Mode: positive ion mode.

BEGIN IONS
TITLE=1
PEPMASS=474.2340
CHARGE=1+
85.0289 6 C4H5O2+
85.0653 19 C5H9O+
95.0860 5 C7H11+
97.0288 5 C5H5O2+
99.0809 11 C6H11O+
105.0185 4 C3H5O4+
107.0859 7 C8H11+
109.1016 3
119.0859 4
121.1014 6 C9H13+
123.1170 6 C9H15+
125.0962 14 C8H13O+
127.0392 7 C6H7O3+
131.0858 3
133.1012 5 C10H13+
135.0804 6 C9H11O+
135.1167 4
145.0494 3
147.1167 6 C11H15+
149.0961 4
149.1324 3
153.0910 9 C9H13O2+
163.1480 5 C12H19+
165.1275 3
173.1325 20 C13H17+
191.1430 100 C13H19O+
209.1535 91 C13H21O2+
259.2055 7 C18H27O+
END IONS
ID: Ion C22H36NO10+, likely [M+NH4]+ of C22H32O10; structure open. (p = 0.95). tR 228 s.

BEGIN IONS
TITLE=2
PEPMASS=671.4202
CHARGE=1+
81.0705 84 C6H9+
83.0861 44 C6H11+
85.0289 31 C4H5O2+
85.0653 10 C5H9O+
93.0703 13 C7H9+
95.0860 100 C7H11+
97.1016 34 C7H13+
99.0809 10 C6H11O+
107.0858 20 C8H11+
109.1014 82 C8H13+
111.1171 40 C8H15+
121.1013 17 C9H13+
123.1169 66 C9H15+
125.1326 33 C9H17+
127.0392 14 C6H7O3+
135.1169 15 C10H15+
137.1324 67 C10H17+
145.0495 24 C6H9O4+
149.1324 75 C11H17+
151.1481 30 C11H19+
155.1431 15 C10H19O+
163.1481 21 C12H19+
165.1638 19 C12H21+
167.1429 40 C11H19O+
179.1792 15 C13H23+
275.2731 38 C20H35+
293.2835 96 C20H37O+
311.2941 14 C20H39O2+
END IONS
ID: Composition C32H63O14+; not identified further. (p = 0.96). tR 223 s.

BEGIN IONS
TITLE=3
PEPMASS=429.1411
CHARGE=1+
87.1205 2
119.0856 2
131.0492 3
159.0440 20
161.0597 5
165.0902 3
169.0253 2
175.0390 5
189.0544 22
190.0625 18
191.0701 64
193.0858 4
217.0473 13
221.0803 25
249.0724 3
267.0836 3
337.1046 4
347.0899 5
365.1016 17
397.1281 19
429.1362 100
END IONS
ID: Not annotated. tR 304 s.

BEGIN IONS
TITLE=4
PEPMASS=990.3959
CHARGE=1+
85.0291 11 C4H5O2+
131.0492 36 C9H7O+
137.0596 38 C8H9O2+
145.0650 9 C10H9O+
147.0437 9 C9H7O2+
151.0755 18 C9H11O2+
153.0547 13 C8H9O3+
163.0752 77 C10H11O2+
167.0702 100 C9H11O3+
173.0598 38 C11H9O2+
175.0755 13 C11H11O2+
179.0700 15 C10H11O3+
181.0495 62 C9H9O4+
191.0701 51 C11H11O3+
203.0699 20 C12H11O3+
205.0858 51 C12H13O3+
217.0857 20 C13H13O3+
219.1016 9 C13H15O3+
233.0799 15
235.0968 23 C13H15O4+
247.0968 13 C14H15O4+
263.0910 16 C14H15O5+
265.1072 16 C14H17O5+
385.1265 15
387.1422 20
416.1461 25 C22H24O8+•
417.1536 58 C22H25O8+
565.2061 13 C31H33O10+
END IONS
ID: Ion C48H64NO21+, likely [M+NH4]+ of C48H60O21; structure open. Likely class: Lignan glycosides. (p = 0.97). tR 229 s.

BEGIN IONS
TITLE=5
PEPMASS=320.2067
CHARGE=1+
79.0547 7 C6H7+
81.0341 50 C5H5O+
81.0705 9 C6H9+
83.0496 6 C5H7O+
83.0861 34 C6H11+
85.0288 6 C4H5O2+
91.0547 16 C7H7+
93.0701 8 C7H9+
95.0496 26 C6H7O+
105.0703 10 C8H9+
107.0858 4 C8H11+
111.0443 4
111.0807 18 C7H11O+
119.0855 10 C9H11+
121.1015 5 C9H13+
129.0698 8 C10H9+
131.0860 10 C10H11+
133.1012 10 C10H13+
147.0811 5 C10H11O+
147.1167 21 C11H15+
149.0961 8 C10H13O+
157.1011 20 C12H13+
165.1273 5 C11H17O+
175.1114 25 C12H15O+
193.1223 100 C12H17O2+
211.1327 76 C12H19O3+
267.1585 28 C15H23O4+
285.1692 63 C15H25O5+
END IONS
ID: Ion C15H30NO6+, likely [M+NH4]+ of C15H26O6; structure open. (p = 0.98). tR 220 s.

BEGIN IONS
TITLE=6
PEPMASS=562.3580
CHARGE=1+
79.0545 9 C6H7+
81.0340 30 C5H5O+
81.0704 10 C6H9+
83.0861 18 C6H11+
91.0547 9 C7H7+
93.0698 6 C7H9+
95.0495 19 C6H7O+
105.0702 11 C8H9+
109.1013 9 C8H13+
111.0810 11 C7H11O+
119.0855 6 C9H11+
121.0261 10
123.0805 7 C8H11O+
129.0699 8 C10H9+
133.1013 7 C10H13+
147.0052 7
147.1165 7 C11H15+
157.1013 14 C12H13+
175.1117 15 C12H15O+
193.1223 31 C12H17O2+
211.1324 21 C12H19O3+
249.1487 7 C15H21O3+
267.1588 100 C15H23O4+
285.1695 18 C15H25O5+
367.2255 8
385.2351 12
459.2730 34
477.2833 21
END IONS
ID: Ion C28H52NO10+, likely [M+NH4]+ of C28H48O10; structure open. (p = 0.95). tR 283 s.

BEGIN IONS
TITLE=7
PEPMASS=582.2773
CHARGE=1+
79.0548 6 C6H7+
81.0340 12 C5H5O+
81.0704 100 C6H9+
85.0289 55 C4H5O2+
87.0081 22 C3H3O3+
95.0859 19 C7H11+
97.0288 36 C5H5O2+
99.0444 9 C5H7O2+
105.0185 75 C3H5O4+
109.0287 31 C6H5O2+
127.0390 80 C6H7O3+
133.0288 4
137.0596 4 C8H9O2+
137.1325 26 C10H17+
145.0290 3
145.0494 26 C6H9O4+
147.0439 3
149.0598 2
159.0287 10 C6H7O5+
175.0390 6 C10H7O3+
177.0545 10 C10H9O3+
201.0543 18 C12H9O3+
213.0391 8 C9H9O6+
231.0497 27 C9H11O7+
249.0589 5
253.0700 3
325.1063 12
END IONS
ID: Ion C25H44NO14+, likely [M+NH4]+ of C25H40O14; structure open. (p = 0.97). tR 235 s.

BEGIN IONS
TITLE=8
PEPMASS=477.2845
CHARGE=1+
79.0549 25 C6H7+
81.0340 61 C5H5O+
81.0708 15 C6H9+
83.0863 31 C6H11+
91.0547 23 C7H7+
93.0710 15
95.0497 32 C6H7O+
97.1017 32 C7H13+
105.0707 16 C8H9+
107.0863 18 C8H11+
119.0861 15 C9H11+
121.0652 21 C8H9O+
125.0963 29 C8H13O+
145.0656 16 C10H9O+
147.1176 17 C11H15+
157.1020 18 C12H13+
175.1126 19 C12H15O+
193.1222 45 C12H17O2+
227.1272 27 C12H19O4+
233.1545 14 C15H21O2+
253.0444 24
267.1587 100 C15H23O4+
273.1492 14 C17H21O3+
341.2129 14
367.2271 28 C24H31O3+
385.2373 43 C24H33O4+
403.2493 14 C24H35O5+
459.2737 64 C27H39O6+
END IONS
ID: Composition C27H41O7+; not identified further. (p = 0.97). tR 259 s.

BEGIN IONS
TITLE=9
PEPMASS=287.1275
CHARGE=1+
83.0500 4 C5H7O+
159.0448 7 C10H7O2+
166.0789 4
171.1173 4 C13H15+
175.0390 10 C10H7O3+
181.1022 7 C14H13+
184.0523 4
185.0595 34 C12H9O2+
189.0554 4
190.0624 54 C11H10O3+•
191.0710 9 C11H11O3+
197.0599 19 C13H9O2+
198.0684 4
199.1122 9 C14H15O+
201.0544 14 C12H9O3+
203.0703 18 C12H11O3+
209.0956 11 C15H13O+
213.0558 10 C13H9O3+
213.0904 5 C14H13O2+
217.0495 61 C12H9O4+
222.0678 11 C15H10O2+•
227.0712 10 C14H11O3+
227.1063 91 C15H15O2+
227.1278 5
237.0909 38 C16H13O2+
255.1015 100 C16H15O3+
269.1169 28 C17H17O3+
287.1269 13 precursor
END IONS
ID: Composition C17H19O4+; not identified further. (p = 0.99). tR 281 s.

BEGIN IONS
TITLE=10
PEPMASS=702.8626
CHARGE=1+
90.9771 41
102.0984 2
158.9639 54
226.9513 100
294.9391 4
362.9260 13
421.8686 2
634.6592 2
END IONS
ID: No annotation. tR 567 s.

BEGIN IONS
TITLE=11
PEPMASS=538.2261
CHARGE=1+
85.0289 9 C4H5O2+
97.0290 4
105.0704 4
119.0857 5
121.1013 6
127.0392 3
131.0492 12 C9H7O+
133.0647 3 C9H9O+
137.0597 90 C8H9O2+
147.0805 5 C10H11O+
147.1169 3
161.0595 13 C10H9O2+
163.0752 32
165.1271 4
175.0753 100 C11H11O2+
181.0492 2
187.0752 9 C12H11O2+
193.0859 5 C11H13O3+
199.0751 7 C13H11O2+
219.0796 3
219.1740 3
247.0749 3 C17H11O2+
251.1063 13 C17H15O2+
279.1013 15 C18H15O3+
291.1010 10 C19H15O3+
311.1276 32 C19H19O4+
323.1276 19
325.1431 6
END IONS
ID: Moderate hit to Dehydrodiconiferyl alcohol 4-O-beta-D-glucopyranoside, COc1cc(C2Oc3c(OC)cc(C=CCO)cc3C2CO)ccc1OC1OC(CO)C(O)C(O)C1O; C26H32O11 as [M+NH4]+. The formula is firmer than the structure. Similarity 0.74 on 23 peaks. tR 211 s.

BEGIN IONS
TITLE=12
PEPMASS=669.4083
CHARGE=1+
81.0704 75 C6H9+
83.0861 27 C6H11+
85.0289 16 C4H5O2+
93.0704 23 C7H9+
95.0860 100 C7H11+
97.1016 19 C7H13+
105.0701 15 C8H9+
107.0858 33 C8H11+
109.1015 65 C8H13+
111.1171 21 C8H15+
121.1013 41 C9H13+
123.1170 62 C9H15+
125.1326 16 C9H17+
135.1168 49 C10H15+
137.1324 39 C10H17+
139.1117 12 C9H15O+
147.1168 22 C11H15+
149.1324 58 C11H17+
151.1480 15 C11H19+
161.1322 15 C12H17+
163.1480 29 C12H19+
167.1430 12 C11H19O+
177.1638 16 C13H21+
273.2570 38 C20H33+
291.2678 33 C20H35O+
293.2828 14
297.2787 29 C19H37O2+
309.2777 34
END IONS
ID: Composition C32H61O14+; not identified further. (p = 0.93). tR 229 s.

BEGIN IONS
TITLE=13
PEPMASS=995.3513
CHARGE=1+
86.9527 4
95.0107 9 C3H4NaO2+
113.0214 9 C3H6NaO3+
167.0320 5 C6H8NaO4+
175.0365 100 C8H8NaO3+
185.0418 32 C6H10NaO5+
201.0373 10 C6H10NaO6+
338.4063 4
365.1215 6 C16H22NaO8+
440.1422 6
453.1494 10 C32H21O3+
483.1722 5
637.2258 7 C32H38NaO12+
995.3530 39 precursor
END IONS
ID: Ion C48H60NaO21+, likely [M+Na]+ of C48H60O21; structure open. (p = 0.92). tR 228 s.
Ranked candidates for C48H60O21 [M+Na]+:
- COc1cc(C(O)C(CO)Oc2c(OC)cc(C3OCC4C(c5cc(OC)c(OC(COC6OC(CO)C(O)C(O)C6O)C(O)c6ccc(O)c(OC)c6)c(OC)c5)OCC34)cc2OC)ccc1O (in silico) 9%
- COc1cc(C(O)C(CO)Oc2c(OC)cc(C3OCC4C(c5cc(OC)c(OC(CO)C(OC6OC(CO)C(O)C(O)C6O)c6ccc(O)c(OC)c6)c(OC)c5)OCC34)cc2OC)ccc1O (in silico) 3%
- something else 88%

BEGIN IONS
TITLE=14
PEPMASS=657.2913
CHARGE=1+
118.0444 5
233.1070 5 C16H13N2+
423.2186 9 C27H27N4O+
435.2199 5
465.2270 6 C28H33O6+
478.2349 6 C27H32N3O5+
493.2564 7
494.2682 6
495.2419 9 C35H31N2O+
496.2442 13 C27H34N3O6+
508.2450 26 C28H34N3O6+
509.2546 18
510.2622 31
511.2697 16
521.2534 10 C31H37O7+
537.2498 48
538.2554 19
553.2830 9
565.2393 6
566.2510 5 C30H36N3O8+
570.2842 9
581.2766 24 C34H37N4O5+
582.2507 5 C35H36NO7+
583.2537 11
597.2711 53 C34H37N4O6+
608.2509 6
613.3016 53 C35H41N4O6+
625.2648 100 C35H37N4O7+
END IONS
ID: Ion C36H41N4O8+, likely [M+H]+ of C36H40N4O8; structure open. (p = 0.92). tR 577 s.

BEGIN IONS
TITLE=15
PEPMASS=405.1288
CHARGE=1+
225.0657 6 C13H9N2O2+
239.0812 5 C14H11N2O2+
245.1282 29 C14H17N2O2+
253.0972 5 C15H13N2O2+
255.1125 3
257.0924 4
267.0768 6 C15H11N2O3+
271.1075 6 C15H15N2O3+
281.0918 11 C16H13N2O3+
283.1078 3
285.0871 3
289.1176 7 C15H17N2O4+
293.0919 4
299.1022 28 C16H15N2O4+
301.1180 2
309.0864 26 C17H13N2O4+
311.1020 9 C17H15N2O4+
317.1134 3
327.0972 64 C17H15N2O5+
329.1132 9 C17H17N2O5+
337.0823 5 C18H13N2O5+
345.1078 73 C17H17N2O6+
355.0918 9 C18H15N2O6+
373.1026 100 C18H17N2O7+
387.1196 4
405.1282 6 precursor
END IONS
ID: Ion C19H21N2O8+, likely [M+H]+ of C19H20N2O8; structure open. (p = 0.86). tR 212 s.

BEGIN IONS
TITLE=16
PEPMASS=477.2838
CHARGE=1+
79.0548 24 C6H7+
81.0340 53 C5H5O+
81.0704 22 C6H9+
83.0860 34 C6H11+
91.0548 23 C7H7+
93.0703 17 C7H9+
95.0495 27 C6H7O+
97.1015 24 C7H13+
105.0705 22 C8H9+
107.0495 19 C7H7O+
107.0858 21 C8H11+
119.0860 20 C9H11+
121.0650 19 C8H9O+
125.0961 37 C8H13O+
131.0855 22 C10H11+
147.1170 17 C11H15+
157.1011 22 C12H13+
175.1119 23 C12H15O+
193.1220 58 C12H17O2+
227.1269 27
267.1585 100 C15H23O4+
349.2157 20 C24H29O2+
367.2253 34
385.2371 58 C24H33O4+
403.2484 17 C24H35O5+
433.2191 20
459.2743 61 C27H39O6+
477.2805 21 precursor
END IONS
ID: Composition C27H41O7+; not identified further. (p = 0.95). tR 282 s.

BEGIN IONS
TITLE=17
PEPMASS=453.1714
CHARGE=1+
81.0706 1
85.0653 1
95.0495 1
95.0861 2 C7H11+
121.1008 1
123.0440 3 C7H7O2+
123.0805 1 C8H11O+
140.0467 1
141.0912 1
143.0312 1
155.0704 2 C8H11O3+
167.0702 1
177.0547 1
181.0861 2 C10H13O3+
183.0652 4 C9H11O4+
185.0424 3 C6H10NaO5+
195.0650 1
203.0526 17 C6H12NaO6+
209.0798 2
210.0860 2
229.1198 2 C13H18NaO2+
247.1300 4 C13H20NaO3+
273.1095 1
273.1835 1
277.1784 2 C15H26NaO3+
291.1201 31 C14H20NaO5+
409.1826 6 C19H30NaO8+
453.1711 100 precursor
END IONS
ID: Ion C20H30NaO10+, likely [M+Na]+ of C20H30O10; structure open. (p = 0.94). tR 213 s.

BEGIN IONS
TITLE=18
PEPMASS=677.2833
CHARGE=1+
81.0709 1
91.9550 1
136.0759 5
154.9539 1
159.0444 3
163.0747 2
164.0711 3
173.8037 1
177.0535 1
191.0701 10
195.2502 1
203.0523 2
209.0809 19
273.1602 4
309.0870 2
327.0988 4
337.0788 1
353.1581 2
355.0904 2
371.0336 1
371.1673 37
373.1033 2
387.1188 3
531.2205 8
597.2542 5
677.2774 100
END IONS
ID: Unassigned. tR 243 s.

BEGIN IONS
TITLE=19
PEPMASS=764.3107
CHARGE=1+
85.0290 6 C4H5O2+
103.0546 10 C8H7+
113.0599 5 C6H9O2+
127.0391 4 C6H7O3+
131.0492 44 C9H7O+
137.0597 84 C8H9O2+
147.0439 8 C9H7O2+
151.0389 52 C8H7O3+
151.0752 9 C9H11O2+
163.0752 100 C10H11O2+
167.0702 10 C9H11O3+
173.0594 5 C11H9O2+
175.0753 17 C11H11O2+
177.0536 4
179.0702 14 C10H11O3+
181.0493 15 C9H9O4+
187.0748 5 C12H11O2+
191.0701 83 C11H11O3+
203.0701 6 C12H11O3+
205.0858 17 C12H13O3+
217.0858 4 C13H13O3+
233.0801 6 C13H13O4+
235.0963 7 C13H15O4+
263.0913 10 C14H15O5+
265.1082 6 C14H17O5+
355.1171 6 C20H19O6+
387.1437 14 C21H23O7+
517.1859 10
END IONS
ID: Ion C37H50NO16+, likely [M+NH4]+ of C37H46O16; structure open. Likely class: Lignan glycosides. (p = 0.99). tR 224 s.

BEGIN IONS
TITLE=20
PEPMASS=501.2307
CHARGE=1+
75.9668 1
81.0705 1 C6H9+
85.0291 1 C4H5O2+
93.0705 1 C7H9+
95.0858 1 C7H11+
104.9924 1
109.1016 1 C8H13+
121.1013 1 C9H13+
133.1012 1 C10H13+
135.1166 1 C10H15+
137.0596 2 C8H9O2+
163.0749 1 C10H11O2+
164.0790 1
191.1425 1 C13H19O+
201.0376 1 C6H10NaO6+
203.0523 1 C6H12NaO6+
235.1688 1 C15H23O2+
245.0631 3 C8H14NaO7+
279.1562 1 C14H24NaO4+
309.1810 1
321.2397 3 C18H34NaO3+
339.1782 1 C16H28NaO6+
339.2518 1 C18H36NaO4+
363.0889 13
365.1054 14 C12H22NaO11+
375.1769 2
415.1678 1
501.2296 100 precursor
END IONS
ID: Ion C22H38NaO11+, likely [M+Na]+ of C22H38O11; structure open. (p = 0.98). tR 229 s.
Ranked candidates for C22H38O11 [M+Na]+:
- Jasminoside N, CC(C)=CCCC(C)=CCOC1OC(COC2OC(CO)C(O)C(O)C2O)C(O)C(O)C1O 9%
- CC(C)=CCCC(C)=CCOC1OC(CO)C(OC2OC(CO)C(O)C(O)C2O)C(O)C1O 6%
- something else 85%

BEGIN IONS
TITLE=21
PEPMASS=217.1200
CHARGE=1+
80.9485 14
81.0705 9 C6H9+
83.0861 4 C6H11+
93.0706 5 C7H9+
95.0860 18 C7H11+
105.0702 10 C8H9+
107.0858 13 C8H11+
109.1016 23 C8H13+
119.0858 12 C9H11+
121.1013 18 C9H13+
123.1166 7 C9H15+
133.1014 9 C10H13+
135.1169 6 C10H15+
147.1171 18 C11H15+
157.1022 4 C12H13+
161.1327 18
175.1113 6 C12H15O+
175.1492 6
217.1208 100 precursor
END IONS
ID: Composition C12H18NaO2+; not identified further. Another ion of the same compound would help confirm this. (p = 0.98). tR 268 s.

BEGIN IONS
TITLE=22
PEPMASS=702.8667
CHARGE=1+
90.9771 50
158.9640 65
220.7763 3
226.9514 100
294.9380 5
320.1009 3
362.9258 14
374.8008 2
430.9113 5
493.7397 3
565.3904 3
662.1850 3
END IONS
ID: Unassigned. tR 565 s.

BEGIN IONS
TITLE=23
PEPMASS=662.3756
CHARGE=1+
79.0547 18 C6H7+
81.0341 41 C5H5O+
81.0704 16 C6H9+
83.0860 23 C6H11+
91.0549 14 C7H7+
93.0702 27 C7H9+
95.0495 18 C6H7O+
97.0652 11 C6H9O+
107.0858 23 C8H11+
111.0808 10 C7H11O+
119.0857 11 C9H11+
121.1016 8 C9H13+
131.0855 7 C10H11+
133.1013 7 C10H13+
135.1168 67 C10H15+
145.1012 12 C11H13+
147.1169 11 C11H15+
157.1016 14 C12H13+
163.1120 13 C11H15O+
175.1116 20 C12H15O+
181.1219 15 C11H17O2+
193.1224 54 C12H17O2+
211.1327 55 C12H19O3+
255.1588 100 C14H23O4+
267.1590 35 C15H23O4+
285.1690 33 C15H25O5+
447.2734 66
465.2837 80 C26H41O7+
END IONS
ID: Ion C32H56NO13+, likely [M+NH4]+ of C32H52O13; structure open. (p = 0.92). tR 270 s.

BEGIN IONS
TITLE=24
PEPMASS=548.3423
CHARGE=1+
79.0549 6 C6H7+
81.0341 38 C5H5O+
81.0704 6 C6H9+
83.0861 20 C6H11+
91.0547 8 C7H7+
93.0702 5 C7H9+
95.0496 17 C6H7O+
105.0703 7 C8H9+
111.0807 6 C7H11O+
119.0856 8 C9H11+
121.1013 5 C9H13+
129.0700 6 C10H9+
131.0857 7 C10H11+
133.1013 5 C10H13+
147.1166 10 C11H15+
149.0961 5 C10H13O+
157.1011 13 C12H13+
175.1118 15 C12H15O+
193.1223 41 C12H17O2+
211.1327 20 C12H19O3+
267.1588 100 C15H23O4+
285.1693 16 C15H25O5+
349.2165 5
367.2257 9
385.2369 10 C24H33O4+
433.2578 5 C25H37O6+
459.2735 30 C27H39O6+
477.2843 21 C27H41O7+
END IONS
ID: Ion C27H50NO10+, likely [M+NH4]+ of C27H46O10; structure open. (p = 0.90). tR 259 s.

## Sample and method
Source: Stachytarpheta cayennensis
MS platform: Q Exactive
Method: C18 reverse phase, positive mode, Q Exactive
Latitude and longitude as deposited: 21.63 N, 158.04 W
Material: plant
Extract: methanol-water (4:1)
Dataset: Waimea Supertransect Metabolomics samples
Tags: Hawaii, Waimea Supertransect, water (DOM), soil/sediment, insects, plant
